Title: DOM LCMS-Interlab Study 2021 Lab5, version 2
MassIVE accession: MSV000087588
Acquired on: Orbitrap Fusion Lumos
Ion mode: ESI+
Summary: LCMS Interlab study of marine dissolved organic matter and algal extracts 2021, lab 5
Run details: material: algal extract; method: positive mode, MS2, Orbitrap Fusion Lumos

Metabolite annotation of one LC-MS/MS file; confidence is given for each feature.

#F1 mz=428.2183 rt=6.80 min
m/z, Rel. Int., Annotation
257.1279, 2, 
285.1228, 2, C16H17N2O3+ (C7H13NO2 lost)
317.1497, 3, C17H21N2O4+ (C6H9NO lost)
334.1434, 5, C21H20NO3+ (C2H10N2O2 lost)
338.1746, 2, 
351.1699, 5, C21H23N2O3+ (C2H7NO2 lost)
362.1375, 2, 
366.1695, 55, C22H24NO4+ (CH6N2O lost)
379.1646, 6, C22H23N2O4+ (CH7NO lost)
383.1960, 17, C22H27N2O4+ (CH3NO lost)
394.1639, 2, 
411.1907, 17, C23H27N2O5+ (NH3 lost)
428.2173, 100, C23H30N3O5+ (precursor)
What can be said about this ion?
Composition C23H30N3O5+; not identified further. Confidence 1.00.

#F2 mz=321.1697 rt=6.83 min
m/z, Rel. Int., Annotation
81.0695, 13, C6H9+
105.0695, 11, C8H9+
107.0852, 11, C8H11+
109.0645, 13, C7H9O+
109.1009, 10, C8H13+
119.0851, 12, C9H11+
123.0801, 10, C8H11O+ (C10H14O4 lost)
135.0800, 12, C9H11O+ (C9H14O4 lost)
145.1008, 10, C11H13+ (C7H12O5 lost)
149.0595, 19, C9H9O2+ (C9H16O3 lost)
151.0751, 14, C9H11O2+ (C9H14O3 lost)
161.0958, 12, C11H13O+ (C7H12O4 lost)
177.0908, 10, C11H13O2+ (C7H12O3 lost)
275.1636, 12, C17H23O3+ (CH2O2 lost)
285.1483, 39, C18H21O3+ (2 H2O lost)
303.1588, 100, C18H23O4+ (H2O lost)
303.2075, 10, 
321.1687, 97, C18H25O5+ (precursor)
Which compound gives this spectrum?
Composition C18H25O5+; not identified further. Confidence 0.98.

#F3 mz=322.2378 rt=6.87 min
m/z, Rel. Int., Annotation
272.2005, 12, C18H26NO+ (CH6O2 lost)
290.2110, 11, C18H28NO2+ (CH4O lost)
304.2267, 100, C19H30NO2+ (H2O lost)
322.2373, 70, C19H32NO3+ (precursor)
Best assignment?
Likely formula C19H31NO3 ([M+H]+, ion C19H32NO3+). Confidence 0.96.
Ranked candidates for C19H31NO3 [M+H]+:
- 10% Penicolinate D, COC(=O)c1ccc(CCCCCCCCCCC(C)O)cn1
- 3% CCCCCCCCC1CCC(O)c2[nH]c(C)c(OC)c(=O)c21
- 87% something else

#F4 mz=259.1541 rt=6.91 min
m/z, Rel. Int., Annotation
69.0698, 12, C5H9+ (C8H14O5 lost)
79.0541, 19, C6H7+ (C7H16O5 lost)
81.0698, 20, C6H9+ (C7H14O5 lost)
93.0698, 21, C7H9+ (C6H14O5 lost)
95.0854, 12, C7H11+ (C6H12O5 lost)
107.0855, 13, C8H11+ (C5H12O5 lost)
111.1168, 12, C8H15+ (C5H8O5 lost)
121.1011, 87, C9H13+ (C4H10O5 lost)
135.1168, 26, C10H15+ (C3H8O5 lost)
139.1117, 37, C9H15O+ (C4H8O4 lost)
145.1012, 24, C11H13+ (C2H10O5 lost)
149.0961, 14, C10H13O+ (C3H10O4 lost)
163.1118, 45, C11H15O+ (C2H8O4 lost)
181.1223, 20, C11H17O2+ (C2H6O3 lost)
185.1172, 20, C10H17O3+ (C3H6O2 lost)
191.1067, 19, C12H15O2+ (CH8O3 lost)
227.1277, 37, C12H19O4+ (CH4O lost)
245.1384, 100, C12H21O5+ (CH2 lost)
What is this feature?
Likely formula C13H22O5 ([M+H]+, ion C13H23O5+). Confidence 0.96.

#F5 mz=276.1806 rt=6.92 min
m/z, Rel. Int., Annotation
79.0541, 6, C6H7+ (C7H19NO5 lost)
81.0697, 6, C6H9+ (C7H17NO5 lost)
93.0698, 6, C7H9+ (C6H17NO5 lost)
111.0440, 5, C6H7O2+ (C7H19NO3 lost)
111.1167, 5, C8H15+ (C5H11NO5 lost)
121.1011, 32, C9H13+ (C4H13NO5 lost)
135.1168, 11, C10H15+ (C3H11NO5 lost)
139.1117, 15, C9H15O+ (C4H11NO4 lost)
145.1012, 9, C11H13+ (C2H13NO5 lost)
149.0961, 4, C10H13O+ (C3H13NO4 lost)
163.1117, 22, C11H15O+ (C2H11NO4 lost)
181.1222, 13, C11H17O2+ (C2H9NO3 lost)
185.1172, 9, C10H17O3+ (C3H9NO2 lost)
191.1066, 11, C12H15O2+ (CH11NO3 lost)
209.1172, 6, C12H17O3+ (CH9NO2 lost)
227.1277, 30, C12H19O4+ (CH7NO lost)
245.1383, 100, C12H21O5+ (CH5N lost)
259.1540, 6, C13H23O5+ (NH3 lost)
Which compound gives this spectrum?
Composition C13H26NO5+; not identified further. Confidence 1.00.

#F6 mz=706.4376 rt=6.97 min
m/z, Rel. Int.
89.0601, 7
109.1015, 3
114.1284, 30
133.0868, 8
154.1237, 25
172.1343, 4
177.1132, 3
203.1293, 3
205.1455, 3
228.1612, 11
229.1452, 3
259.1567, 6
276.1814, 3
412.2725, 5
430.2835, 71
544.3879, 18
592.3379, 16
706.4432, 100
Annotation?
No annotation.

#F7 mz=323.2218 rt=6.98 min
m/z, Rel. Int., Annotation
67.0540, 29, C5H7+
81.0696, 100, C6H9+
93.0696, 38, C7H9+
95.0488, 46, C6H7O+
95.0852, 39, C7H11+
99.0801, 36, C6H11O+
107.0852, 35, C8H11+
109.0645, 78, C7H9O+
109.1009, 24, C8H13+
121.1008, 31, C9H13+
123.0801, 31, C8H11O+
125.0958, 32, C8H13O+ (C11H18O3 lost)
145.1009, 23, C11H13+ (C8H18O4 lost)
273.1845, 30, C18H25O2+ (CH6O2 lost)
287.1640, 32, 
291.1952, 46, C18H27O3+ (CH4O lost)
305.1746, 53, 
323.2213, 45, C19H31O4+ (precursor)
Annotation?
Composition C19H31O4+; not identified further. Confidence 1.00.

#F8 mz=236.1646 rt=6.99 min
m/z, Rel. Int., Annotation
57.0697, 5, C4H9+ (C10H13NO2 lost)
81.0697, 5, C6H9+ (C8H13NO2 lost)
93.0696, 7, C7H9+ (C7H13NO2 lost)
107.0853, 9, C8H11+ (C6H11NO2 lost)
110.0597, 6, C6H8NO+ (C8H14O lost)
120.0805, 12, C8H10N+ (C6H12O2 lost)
121.1008, 5, C9H13+ (C5H9NO2 lost)
131.0855, 10, C10H11+ (C4H11NO2 lost)
134.0962, 16, C9H12N+ (C5H10O2 lost)
148.1120, 11, C10H14N+ (C4H8O2 lost)
173.1323, 5, C13H17+ (CH5NO2 lost)
190.1589, 73, C13H20N+ (CH2O2 lost)
204.1019, 7, 
208.1330, 8, C12H18NO2+ (C2H4 lost)
208.1695, 71, C13H22NO+ (CO lost)
218.1535, 9, C14H20NO+ (H2O lost)
218.1902, 11, 
236.1643, 100, C14H22NO2+ (precursor)
Best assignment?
Likely formula C14H21NO2 ([M+H]+, ion C14H22NO2+). Likely class: Pyridines and derivatives. Confidence 0.98.

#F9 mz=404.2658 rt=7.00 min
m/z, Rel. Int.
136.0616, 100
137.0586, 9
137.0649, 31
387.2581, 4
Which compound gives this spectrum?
No confident match or formula.

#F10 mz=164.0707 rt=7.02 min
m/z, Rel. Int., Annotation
55.0178, 3, C3H3O+ (C6H7NO lost)
77.0383, 6, C6H5+ (C3H5NO2 lost)
81.0697, 5, C6H9+ (C3HNO2 lost)
91.0540, 38, C7H7+ (C2H3NO2 lost)
93.0572, 14, C6H7N+•
93.0697, 42, C7H9+ (C2HNO2 lost)
94.0649, 3, C6H8N+ (C3H2O2 lost)
95.0489, 24, C6H7O+ (C3H3NO lost)
105.0446, 14, 
108.0806, 62, C7H10N+ (C2O2 lost)
118.0650, 5, C8H8N+ (CH2O2 lost)
119.0490, 6, C8H7O+ (CH3NO lost)
120.0807, 3, C8H10N+ (CO2 lost)
121.0647, 6, C8H9O+ (HNCO lost)
122.0600, 7, C7H8NO+ (C2H2O lost)
136.0757, 36, C8H10NO+ (CO lost)
149.0472, 7, C8H7NO2+•
164.0706, 100, C9H10NO2+ (precursor)
What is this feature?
Composition C9H10NO2+; not identified further. Confidence 1.00.

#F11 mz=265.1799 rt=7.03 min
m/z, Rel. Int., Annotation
71.0489, 44, C4H7O+ (C12H18O2 lost)
81.0696, 58, C6H9+ (C10H16O3 lost)
93.0697, 38, C7H9+ (C9H16O3 lost)
105.0697, 28, C8H9+ (C8H16O3 lost)
107.0853, 38, C8H11+ (C8H14O3 lost)
109.1010, 33, C8H13+ (C8H12O3 lost)
119.0853, 28, C9H11+ (C7H14O3 lost)
133.1010, 40, C10H13+ (C6H12O3 lost)
135.1166, 60, C10H15+ (C6H10O3 lost)
143.0853, 44, C11H11+ (C5H14O3 lost)
145.1009, 28, C11H13+ (C5H12O3 lost)
153.1272, 47, C10H17O+ (C6H8O2 lost)
159.1166, 53, C12H15+ (C4H10O3 lost)
161.0959, 83, C11H13O+ (C5H12O2 lost)
177.1271, 37, C12H17O+ (C4H8O2 lost)
229.1584, 34, C16H21O+ (2 H2O lost)
247.1690, 55, C16H23O2+ (H2O lost)
265.1795, 100, C16H25O3+ (precursor)
Best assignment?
Composition C16H25O3+; not identified further. Confidence 1.00.

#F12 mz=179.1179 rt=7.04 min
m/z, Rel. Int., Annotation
55.9343, 27, 
67.0541, 18, C5H7+ (C5H8N2O lost)
79.0540, 17, C6H7+ (C4H8N2O lost)
81.0696, 22, C6H9+ (C4H6N2O lost)
91.0540, 31, C7H7+ (C3H8N2O lost)
93.0697, 18, C7H9+ (C3H6N2O lost)
95.0489, 13, C6H7O+ (C4H8N2 lost)
95.0853, 16, C7H11+ (C3H4N2O lost)
97.0281, 25, 
105.0697, 38, C8H9+ (C2H6N2O lost)
109.0282, 12, 
114.9713, 43, 
119.0854, 23, C9H11+ (CH4N2O lost)
133.1011, 55, 
137.0960, 12, C9H13O+ (CH2N2 lost)
152.1069, 100, C9H14NO+ (HCN lost)
161.0960, 26, 
179.1177, 19, C10H15N2O+ (precursor)
Identity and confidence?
Composition C10H15N2O+; not identified further. Confidence 0.98.

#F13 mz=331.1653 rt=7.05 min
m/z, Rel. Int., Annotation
166.0862, 7, C9H12NO2+ (C9H11NO2 lost)
201.1384, 3, 
229.1334, 100, C14H17N2O+ (C4H6O3 lost)
243.1491, 5, C15H19N2O+ (C3H4O3 lost)
255.1491, 5, C16H19N2O+ (C2H4O3 lost)
257.1283, 32, C15H17N2O2+ (C3H6O2 lost)
271.1440, 31, C16H19N2O2+ (C2H4O2 lost)
299.1389, 21, C17H19N2O3+ (CH4O lost)
303.1702, 57, C17H23N2O3+ (CO lost)
313.1545, 4, C18H21N2O3+ (H2O lost)
331.1646, 12, C18H23N2O4+ (precursor)
Which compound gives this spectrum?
Likely formula C18H22N2O4 ([M+H]+, ion C18H23N2O4+). Confidence 0.87.
Ranked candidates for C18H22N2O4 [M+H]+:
- 30% CCC1=C(C)C(=O)NC1=Cc1[nH]c(C=O)c(CCC(=O)OC)c1C
- 5% CCC1=C(C)C(=Cc2[nH]c(C=O)c(CCC(=O)OC)c2C)NC1=O
- 65% something else

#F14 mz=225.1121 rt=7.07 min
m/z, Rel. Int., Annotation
79.0540, 27, C6H7+ (C6H10O4 lost)
81.0332, 28, C5H5O+ (C7H12O3 lost)
81.0696, 34, C6H9+ (C6H8O4 lost)
93.0696, 52, C7H9+ (C5H8O4 lost)
95.0489, 34, C6H7O+ (C6H10O3 lost)
95.0853, 46, C7H11+ (C5H6O4 lost)
100.1117, 38, 
105.0697, 31, C8H9+ (C4H8O4 lost)
107.0490, 27, C7H7O+ (C5H10O3 lost)
109.0282, 100, C6H5O2+ (C6H12O2 lost)
109.1010, 37, C8H13+ (C4H4O4 lost)
119.0853, 31, C9H11+ (C3H6O4 lost)
121.1010, 29, C9H13+ (C3H4O4 lost)
123.0802, 29, C8H11O+ (C4H6O3 lost)
133.1010, 41, C10H13+ (C2H4O4 lost)
161.0959, 44, C11H13O+ (CH2O2 + H2O lost)
189.0908, 42, C12H13O2+ (2 H2O lost)
225.1116, 30, C12H17O4+ (precursor)
Which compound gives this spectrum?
Composition C12H17O4+; not identified further. Confidence 1.00.

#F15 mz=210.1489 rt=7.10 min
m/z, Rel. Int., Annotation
67.0540, 3, C5H7+ (C7H13NO2 lost)
69.0697, 4, C5H9+ (C7H11NO2 lost)
71.0489, 3, C4H7O+ (C8H13NO lost)
84.0441, 17, C4H6NO+ (C8H14O lost)
109.1010, 47, C8H13+ (C4H7NO2 lost)
124.0756, 2, C7H10NO+ (C5H10O lost)
125.0834, 5, 
127.1115, 2, C8H15O+ (C4H5NO lost)
168.1381, 4, C10H18NO+ (C2H2O lost)
210.1487, 100, C12H20NO2+ (precursor)
What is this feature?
Likely formula C12H19NO2 ([M+H]+, ion C12H20NO2+). Confidence 0.93.

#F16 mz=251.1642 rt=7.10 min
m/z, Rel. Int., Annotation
55.0541, 17, C4H7+ (C11H16O3 lost)
81.0696, 22, C6H9+ (C9H14O3 lost)
93.0697, 17, C7H9+ (C8H14O3 lost)
95.0853, 45, C7H11+ (C8H12O3 lost)
101.0595, 39, C5H9O2+ (C10H14O lost)
105.0697, 27, C8H9+ (C7H14O3 lost)
107.0853, 70, C8H11+ (C7H12O3 lost)
111.0802, 39, C7H11O+ (C8H12O2 lost)
133.1010, 19, C10H13+ (C5H10O3 lost)
139.0751, 49, C8H11O2+ (C7H12O lost)
173.1323, 19, C13H17+ (C2H6O3 lost)
175.1115, 18, C12H15O+ (C3H8O2 lost)
181.1221, 18, C11H17O2+ (C4H6O lost)
193.1221, 16, C12H17O2+ (C3H6O lost)
197.1323, 18, C15H17+ (3 H2O lost)
215.1429, 29, C15H19O+ (2 H2O lost)
233.1534, 68, C15H21O2+ (H2O lost)
251.1640, 100, C15H23O3+ (precursor)
What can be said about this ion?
Composition C15H23O3+; not identified further. Confidence 1.00.

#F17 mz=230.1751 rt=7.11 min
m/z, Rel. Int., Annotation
55.0542, 9, C4H7+ (C8H17NO3 lost)
67.0540, 16, C5H7+ (C7H17NO3 lost)
69.0697, 48, C5H9+ (C7H15NO3 lost)
79.0540, 11, C6H7+ (C6H17NO3 lost)
81.0695, 10, C6H9+ (C6H15NO3 lost)
83.0851, 10, C6H11+ (C6H13NO3 lost)
93.0696, 16, C7H9+ (C5H15NO3 lost)
95.0852, 10, C7H11+ (C5H13NO3 lost)
97.0645, 17, C6H9O+ (C6H15NO2 lost)
107.0854, 14, C8H11+ (C4H13NO3 lost)
109.1010, 11, C8H13+ (C4H11NO3 lost)
121.9725, 29, 
135.1167, 51, C10H15+ (C2H9NO3 lost)
152.1432, 20, C10H18N+ (C2H6O3 lost)
153.1272, 34, C10H17O+ (C2H7NO2 lost)
170.1537, 12, C10H20NO+ (C2H4O2 lost)
198.1487, 100, C11H20NO2+ (CH4O lost)
202.1226, 10, 
Which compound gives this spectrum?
Likely formula C12H23NO3 ([M+H]+, ion C12H24NO3+). Likely class: Fatty Acyls. Confidence 0.94.

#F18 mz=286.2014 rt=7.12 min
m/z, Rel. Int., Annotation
81.0697, 14, C6H9+
95.0853, 17, C7H11+ (C8H17NO4 lost)
101.0595, 38, C5H9O2+ (C10H19NO2 lost)
105.0697, 19, C8H9+ (C7H19NO4 lost)
107.0853, 45, C8H11+ (C7H17NO4 lost)
123.1166, 26, C9H15+ (C6H13NO4 lost)
127.0752, 12, C7H11O2+ (C8H17NO2 lost)
129.0545, 26, C6H9O3+ (C9H19NO lost)
133.1010, 13, C10H13+ (C5H15NO4 lost)
139.0752, 17, C8H11O2+ (C7H17NO2 lost)
173.1323, 17, C13H17+ (C2H11NO4 lost)
175.1116, 14, C12H15O+ (C3H13NO3 lost)
197.1323, 29, C15H17+ (H11NO4 lost)
209.1534, 12, C13H21O2+ (C2H7NO2 lost)
215.1429, 32, C15H19O+ (H9NO3 lost)
233.1535, 85, C15H21O2+ (2 H2O + NH3 lost)
251.1641, 100, C15H23O3+ (H2O + NH3 lost)
269.1747, 83, C15H25O4+ (NH3 lost)
Best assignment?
Composition C15H28NO4+; not identified further. Confidence 1.00.

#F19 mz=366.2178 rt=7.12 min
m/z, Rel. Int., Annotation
94.0649, 3, C6H8N+
95.0852, 2, 
119.0601, 4, C7H7N2+
134.0598, 9, C8H8NO+
195.0915, 2, 
212.1180, 54, C13H14N3+ (C9H14O2 lost)
230.1539, 2, 
250.1337, 4, C16H16N3+ (C6H12O2 lost)
348.2072, 15, C22H26N3O+ (H2O lost)
366.2178, 100, C22H28N3O2+ (precursor)
Best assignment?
Likely formula C22H27N3O2 ([M+H]+, ion C22H28N3O2+). Confidence 0.86.

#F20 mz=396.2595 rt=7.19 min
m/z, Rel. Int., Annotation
69.0332, 22, C4H5O+
69.0696, 34, C5H9+
75.0438, 34, C3H7O2+
81.0332, 18, C5H5O+
83.0488, 60, C5H7O+
83.0852, 20, C6H11+
85.0281, 12, C4H5O2+
97.0281, 29, C5H5O2+
99.0437, 15, C5H7O2+
111.0438, 22, C6H7O2+
127.0388, 52, C6H7O3+
129.0544, 90, C6H9O3+
141.1271, 16, C9H17O+
145.0494, 15, C6H9O4+
210.1100, 13, 
217.1796, 61, C12H25O3+ (C6H13NO5 lost)
287.1851, 100, C15H27O5+ (C3H11NO3 lost)
319.1535, 13, 
What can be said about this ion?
Likely formula C18H34O8 ([M+NH4]+, ion C18H38NO8+). Confidence 0.96.

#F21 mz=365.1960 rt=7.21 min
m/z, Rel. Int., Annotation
223.1479, 5, C17H19+ (C3H10O6 lost)
241.1584, 4, 
269.1533, 5, C18H21O2+ (C2H8O4 lost)
273.1846, 4, 
287.1639, 30, C18H23O3+ (C2H6O3 lost)
305.1744, 6, C18H25O4+ (C2H4O2 lost)
333.1694, 100, C19H25O5+ (CH4O lost)
365.1952, 49, C20H29O6+ (precursor)
What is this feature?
Likely formula C20H28O6 ([M+H]+, ion C20H29O6+). Confidence 0.98.

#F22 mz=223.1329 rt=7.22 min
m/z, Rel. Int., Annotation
67.0540, 7, C5H7+ (C8H12O3 lost)
79.0539, 7, C6H7+ (C7H12O3 lost)
81.0695, 8, C6H9+ (C7H10O3 lost)
93.0696, 36, C7H9+ (C6H10O3 lost)
95.0852, 8, C7H11+ (C6H8O3 lost)
107.0852, 58, C8H11+ (C5H8O3 lost)
109.1009, 9, C8H13+ (C5H6O3 lost)
112.0754, 10, 
119.0852, 8, C9H11+ (C4H8O3 lost)
121.1009, 8, C9H13+ (C4H6O3 lost)
135.1165, 100, C10H15+ (C3H4O3 lost)
137.0958, 15, C9H13O+ (C4H6O2 lost)
163.1115, 16, C11H15O+ (C2H4O2 lost)
165.0907, 24, C10H13O2+ (C3H6O lost)
177.1270, 12, C12H17O+ (CH2O2 lost)
181.1219, 16, C11H17O2+ (C2H2O lost)
205.1220, 8, C13H17O2+ (H2O lost)
223.1326, 43, C13H19O3+ (precursor)
Which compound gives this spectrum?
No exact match. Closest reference: Dihydroactinidiolide, CC1(C)CCCC2(C)OC(=O)C=C12 ([M+H]+ 181.1223), shifted by +42.0106 (+C2H2O). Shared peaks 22, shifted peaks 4. That gives C13H18O3 ([M+H]+). Treat the relationship as a lead only.

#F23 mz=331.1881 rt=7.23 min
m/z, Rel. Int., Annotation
69.0694, 4, C5H9+
81.0695, 7, C6H9+
93.0694, 5, C7H9+
95.0488, 4, C6H7O+
95.0851, 6, C7H11+
99.0436, 5, C5H7O2+
107.0850, 5, C8H11+
109.1008, 5, C8H13+
125.0957, 4, C8H13O+
133.1007, 4, C10H13+ (C8H15NaO4 lost)
135.0802, 4, C9H11O+ (C9H17NaO3 lost)
145.1006, 6, C11H13+ (C7H15NaO4 lost)
161.0955, 5, C11H13O+ (C7H15NaO3 lost)
204.8725, 5, 
266.8723, 7, 
285.8525, 4, 
313.1793, 5, 
331.1873, 100, C18H28NaO4+ (precursor)
Which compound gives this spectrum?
Composition C18H28NaO4+; not identified further. This ion alone may not settle the call. Confidence 0.97.

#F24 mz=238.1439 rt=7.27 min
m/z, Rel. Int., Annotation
69.0698, 9, C5H9+ (C8H11NO3 lost)
81.0697, 9, C6H9+ (C7H11NO3 lost)
96.0441, 21, C5H6NO+ (C8H14O2 lost)
108.0442, 20, C6H6NO+ (C7H14O2 lost)
109.1011, 13, C8H13+ (C5H7NO3 lost)
110.0233, 18, C5H4NO2+ (C8H16O lost)
160.1121, 16, C11H14N+ (C2H6O3 lost)
164.1070, 10, C10H14NO+ (C3H6O2 lost)
178.0862, 15, C10H12NO2+ (C3H8O lost)
178.1225, 44, C11H16NO+ (C2H4O2 lost)
188.1069, 47, C12H14NO+ (CH6O2 lost)
192.1380, 19, C12H18NO+ (CH2O2 lost)
196.1331, 11, C11H18NO2+ (C2H2O lost)
206.1176, 56, C12H16NO2+ (CH4O lost)
210.1485, 15, C12H20NO2+ (CO lost)
220.0970, 10, 
220.1329, 21, C13H18NO2+ (H2O lost)
238.1436, 100, C13H20NO3+ (precursor)
Best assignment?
Composition C13H20NO3+; not identified further. Confidence 0.99.

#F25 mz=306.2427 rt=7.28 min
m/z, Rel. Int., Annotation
69.0696, 2, C5H9+
107.0852, 2, C8H11+ (C11H21NO2 lost)
109.0645, 2, C7H9O+ (C12H23NO lost)
113.8692, 2, 
137.0593, 4, C8H9O2+ (C11H23N lost)
161.0962, 2, C11H13O+ (C8H19NO lost)
165.8854, 2, 
176.1070, 2, C11H14NO+ (C8H18O lost)
192.1743, 3, C13H22N+ (C6H10O2 lost)
206.1900, 3, C14H24N+ (C5H8O2 lost)
246.1118, 2, 
255.8807, 9, 
274.2161, 18, C18H28NO+ (CH4O lost)
278.8969, 2, 
288.1595, 3, 
288.1953, 5, 
288.2319, 9, C19H30NO+ (H2O lost)
306.2423, 100, C19H32NO2+ (precursor)
What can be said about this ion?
Composition C19H32NO2+; not identified further. Confidence 0.99.

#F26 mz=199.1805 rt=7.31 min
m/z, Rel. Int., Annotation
55.0541, 5, C4H7+ (C7H16N2O lost)
55.9342, 5, 
72.0441, 9, C3H6NO+ (C8H17N lost)
74.0962, 100, C4H12N+ (C7H11NO lost)
83.0852, 10, C6H11+ (C5H12N2O lost)
100.0754, 29, C5H10NO+ (C6H13N lost)
114.9712, 11, 
199.1803, 26, C11H23N2O+ (precursor)
Which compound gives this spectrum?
Likely formula C11H22N2O ([M+H]+, ion C11H23N2O+). Likely class: Organic carbonic acids and derivatives. Confidence 0.95.
Ranked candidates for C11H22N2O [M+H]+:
- 20% 3-cyclohexyl-1,1-diethylurea, CCN(CC)C(=O)NC1CCCCC1
- 80% something else

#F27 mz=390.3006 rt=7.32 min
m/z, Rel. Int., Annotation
81.0695, 2, C6H9+
85.1007, 4, C6H13+
94.0647, 9, C6H8N+
95.0852, 2, C7H11+
109.1008, 3, C8H13+
113.0956, 4, C7H13O+
121.1009, 2, C9H13+
122.0960, 29, C8H12N+
125.0957, 2, C8H13O+
274.2157, 2, C18H28NO+ (C6H12O2 lost)
287.1637, 1, 
305.1737, 2, 
337.2005, 2, 
372.1823, 1, 
372.2154, 2, 
372.2524, 2, 
372.2879, 2, C24H38NO2+ (H2O lost)
390.2995, 100, C24H40NO3+ (precursor)
Identity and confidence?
Likely formula C24H39NO3 ([M+H]+, ion C24H40NO3+). Confidence 0.92.

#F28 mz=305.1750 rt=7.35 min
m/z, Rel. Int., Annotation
81.0696, 24, C6H9+
93.0696, 26, C7H9+
95.0853, 26, C7H11+
105.0697, 21, C8H9+
107.0852, 19, C8H11+ (C10H14O4 lost)
109.0646, 18, C7H9O+ (C11H16O3 lost)
109.1008, 17, C8H13+ (C10H12O4 lost)
119.0852, 28, C9H11+ (C9H14O4 lost)
123.0802, 19, C8H11O+ (C10H14O3 lost)
135.0802, 28, C9H11O+ (C9H14O3 lost)
137.0456, 47, 
145.1008, 21, C11H13+ (C7H12O4 lost)
149.0959, 21, C10H13O+ (C8H12O3 lost)
151.0751, 17, C9H11O2+ (C9H14O2 lost)
161.0960, 20, C11H13O+ (C7H12O3 lost)
273.1845, 20, 
287.1640, 78, C18H23O3+ (H2O lost)
305.1742, 100, C18H25O4+ (precursor)
Which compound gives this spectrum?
Composition C18H25O4+; not identified further. Confidence 0.99.

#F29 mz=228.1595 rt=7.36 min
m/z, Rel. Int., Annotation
55.9342, 8, 
70.0648, 100, C4H8N+ (C8H14O3 lost)
71.0852, 15, C5H11+ (C7H11NO3 lost)
95.0851, 3, 
99.0801, 8, C6H11O+ (C6H11NO2 lost)
114.9712, 12, 
118.9670, 20, 
119.9501, 5, 
119.9749, 55, 
130.0860, 95, C6H12NO2+ (C6H10O lost)
142.9910, 4, 
145.9542, 4, 
163.9399, 17, 
163.9647, 18, 
168.1380, 13, C10H18NO+ (C2H4O2 lost)
181.9504, 9, 
196.1332, 4, 
228.1593, 7, C12H22NO3+ (precursor)
What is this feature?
Likely formula C12H21NO3 ([M+H]+, ion C12H22NO3+). Likely class: Carboxylic acids and derivatives. Confidence 0.98.
